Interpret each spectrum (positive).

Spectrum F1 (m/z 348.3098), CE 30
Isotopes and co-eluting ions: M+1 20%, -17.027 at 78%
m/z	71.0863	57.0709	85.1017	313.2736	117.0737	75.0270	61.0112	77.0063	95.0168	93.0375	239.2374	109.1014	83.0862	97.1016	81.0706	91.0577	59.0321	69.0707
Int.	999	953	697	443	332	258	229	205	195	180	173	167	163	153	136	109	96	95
ann	C5H11+	C4H9+	C6H13+	-	-	-	-	-	-	-	C16H31O+	C8H13+	C6H11+	C7H13+	C6H9+	-	-	C5H9+
Result: C19H42NO4+; most likely C19H38O4 as [M+NH4]+. No structure assigned. Confidence 0.98. RT 18.0 min.

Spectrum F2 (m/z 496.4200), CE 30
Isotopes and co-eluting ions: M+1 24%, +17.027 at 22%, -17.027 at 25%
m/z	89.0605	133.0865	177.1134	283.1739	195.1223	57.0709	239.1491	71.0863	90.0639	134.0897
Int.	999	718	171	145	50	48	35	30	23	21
ann	-	-	-	-	-	C4H9+	-	-	-	-
Result: C26H58NO7+; most likely C26H54O7 as [M+NH4]+. No structure assigned. Likely class: Organooxygen compounds. Confidence 0.90. RT 18.1 min.
Structure candidates for C26H54O7 [M+NH4]+, most likely first: 30% 3,6,9,12,15,18-Hexaoxadotriacontan-1-ol, CCCCCCCCCCCCCCOCCOCCOCCOCCOCCOCCO | 7% CCCCCCCCCCCCC(C)OCCOCCOCCOCCOCCOCCO (in silico) | 63% none of these

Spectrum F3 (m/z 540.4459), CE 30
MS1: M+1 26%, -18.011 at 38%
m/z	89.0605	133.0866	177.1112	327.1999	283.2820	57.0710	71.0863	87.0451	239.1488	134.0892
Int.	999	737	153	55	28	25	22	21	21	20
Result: C28H62NO8+; most likely C28H58O8 as [M+NH4]+. No structure assigned. Likely class: Organooxygen compounds. Confidence 0.91. RT 18.1 min.
Structure candidates for C28H58O8 [M+NH4]+, most likely first: 38% CCCCCCCCCCCCCCOCCOCCOCCOCCOCCOCCOCCO | 8% CCCCCCCCCCCCC(C)OCCOCCOCCOCCOCCOCCOCCO (in silico) | 54% none of these

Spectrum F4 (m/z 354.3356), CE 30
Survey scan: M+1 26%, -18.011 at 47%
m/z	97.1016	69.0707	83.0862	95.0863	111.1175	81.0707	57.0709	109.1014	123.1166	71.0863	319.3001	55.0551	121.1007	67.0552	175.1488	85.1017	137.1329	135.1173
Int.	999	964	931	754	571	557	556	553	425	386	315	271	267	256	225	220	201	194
ann	C7H13+	C5H9+	C6H11+	C7H11+	C8H15+	C6H9+	C4H9+	C8H13+	C9H15+	C5H11+	C22H39O+	C4H7+	C9H13+	C5H7+	-	C6H13+	C10H17+	C10H15+
Result: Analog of FA 22:1 amide; mass difference +15.9949, +O. (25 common, 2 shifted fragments) So [M+H]+ of C22H43NO2. The formula is firmer than the structure. RT 18.2 min.

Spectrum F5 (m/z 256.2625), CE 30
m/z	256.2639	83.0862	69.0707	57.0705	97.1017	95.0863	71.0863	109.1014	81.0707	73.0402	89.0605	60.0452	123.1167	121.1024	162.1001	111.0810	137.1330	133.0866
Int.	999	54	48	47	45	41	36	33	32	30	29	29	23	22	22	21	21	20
ann	C16H34NO+ precursor	C6H11+	C5H9+	C4H9+	C7H13+	C7H11+	C5H11+	C8H13+	C6H9+	-	-	C2H6NO+	C9H15+	C9H13+	-	C7H11O+	C10H17+	-
Result: Composition C16H34NO+; not identified further. Possibly formed in the source. Confidence 0.99. RT 18.3 min.

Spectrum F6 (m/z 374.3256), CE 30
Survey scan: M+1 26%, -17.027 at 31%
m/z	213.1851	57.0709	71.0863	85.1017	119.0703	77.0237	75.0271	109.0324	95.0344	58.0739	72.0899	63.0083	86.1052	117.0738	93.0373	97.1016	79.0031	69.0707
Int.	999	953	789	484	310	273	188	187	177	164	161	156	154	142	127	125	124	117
ann	C13H25O2+	C4H9+	C5H11+	C6H13+	C5H11O3+	C2H5O3+	-	-	C2H7O4+	-	-	CH3O3+	-	-	-	C7H13+	CH3O4+	C5H9+
Result: C21H44NO4+; most likely C21H40O4 as [M+NH4]+. No structure assigned. Confidence 0.99. RT 18.5 min.

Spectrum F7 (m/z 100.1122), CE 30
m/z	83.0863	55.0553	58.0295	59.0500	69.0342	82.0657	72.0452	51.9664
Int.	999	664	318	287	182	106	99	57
ann	C6H11+	C4H7+	-	-	-	-	-	-
Result: Level 2: Cyclohexylamine | C6H13N | [M+H]+ | NC1CCCCC1 Stereochemistry is not determined. (Organonitrogen compounds). RT 18.8 min.

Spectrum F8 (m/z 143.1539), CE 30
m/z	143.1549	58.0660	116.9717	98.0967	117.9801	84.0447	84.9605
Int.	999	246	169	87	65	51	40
ann	C8H19N2+ precursor	C3H8N+	-	C6H12N+	-	-	-
Result: Composition C8H19N2+; not identified further. Confidence 0.99. RT 19.1 min.

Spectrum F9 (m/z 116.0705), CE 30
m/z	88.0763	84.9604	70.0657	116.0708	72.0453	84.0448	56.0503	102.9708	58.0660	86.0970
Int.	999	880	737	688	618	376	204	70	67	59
ann	C4H10NO+	-	C4H8N+	C5H10NO2+ precursor	C3H6NO+	C4H6NO+	C3H6N+	-	C3H8N+	-
Result: C5H10NO2+; most likely C5H9NO2 as [M+H]+. No structure assigned. Confidence 0.90. RT 20.4 min.

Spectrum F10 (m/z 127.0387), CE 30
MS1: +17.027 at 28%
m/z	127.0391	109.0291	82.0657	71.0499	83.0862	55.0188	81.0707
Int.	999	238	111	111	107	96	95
ann	C6H7O3+ precursor	C6H5O2+	-	C4H7O+	-	C3H3O+	-
Result: Composition C6H7O3+; not identified further. Confidence 1.00. RT 22.9 min.

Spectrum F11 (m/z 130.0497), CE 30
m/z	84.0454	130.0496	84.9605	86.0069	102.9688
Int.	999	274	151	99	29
ann	C4H6NO+	C5H8NO3+ precursor	-	-	-
Result: Composition C5H8NO3+; not identified further. Likely class: Carboxylic acids and derivatives. Confidence 0.99. RT 23.1 min.
Structure candidates, most likely first: 30% glutamic acid, NC(CCC(=O)O)C(=O)O as [M+H-H2O]+ | 18% Pyroglutamic acid, O=C1CCC(C(=O)O)N1 as [M+H]+ | 6% 4-hydroxy-2,3-dihydro-1H-pyrrole-2-carboxylic acid, O=C(O)C1CC(O)=CN1 as [M+H]+ | 3% 1-formylazetidine-2-carboxylic acid, O=CN1CCC1C(=O)O as [M+H]+ | 43% none of these

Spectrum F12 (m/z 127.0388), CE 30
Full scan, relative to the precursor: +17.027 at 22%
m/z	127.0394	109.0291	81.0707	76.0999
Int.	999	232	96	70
ann	C6H7O3+ precursor	C6H5O2+	-	-
Result: Composition C6H7O3+; not identified further. Confidence 0.92. RT 25.8 min.

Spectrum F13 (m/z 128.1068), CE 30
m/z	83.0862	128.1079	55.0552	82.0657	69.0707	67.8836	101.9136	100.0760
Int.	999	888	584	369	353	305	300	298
ann	C6H11+	C7H14NO+ precursor	C4H7+	C5H8N+	C5H9+	-	-	C5H10NO+
Result: Composition C7H14NO+; not identified further. Confidence 0.99. RT 26.9 min.

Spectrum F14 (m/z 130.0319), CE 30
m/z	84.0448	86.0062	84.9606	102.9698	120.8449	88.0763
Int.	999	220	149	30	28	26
ann	C4H6NO+	C3H4NS+	-	-	-	-
Result: Composition C5H8NOS+; not identified further. Possibly formed in the source. Confidence 1.00. RT 28.2 min.

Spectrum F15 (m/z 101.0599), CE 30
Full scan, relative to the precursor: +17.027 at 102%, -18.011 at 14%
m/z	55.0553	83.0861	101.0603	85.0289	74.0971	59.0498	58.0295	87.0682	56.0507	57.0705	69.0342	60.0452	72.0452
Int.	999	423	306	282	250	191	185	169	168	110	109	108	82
ann	C4H7+	-	C5H9O2+ precursor	C4H5O2+	-	C3H7O+	-	-	-	C4H9+	C4H5O+	-	-
Result: C5H9O2+; most likely C5H8O2 as [M+H]+. No structure assigned. Confidence 1.00. RT 29.1 min.

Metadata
Organism: Homo sapiens
Mass spectrometer: Agilent 6545 QTOF
Genotype: control (empty vector)
Material: breast cancer cells
Extract: 80% methanol
Strain: MDA-MB-231
Run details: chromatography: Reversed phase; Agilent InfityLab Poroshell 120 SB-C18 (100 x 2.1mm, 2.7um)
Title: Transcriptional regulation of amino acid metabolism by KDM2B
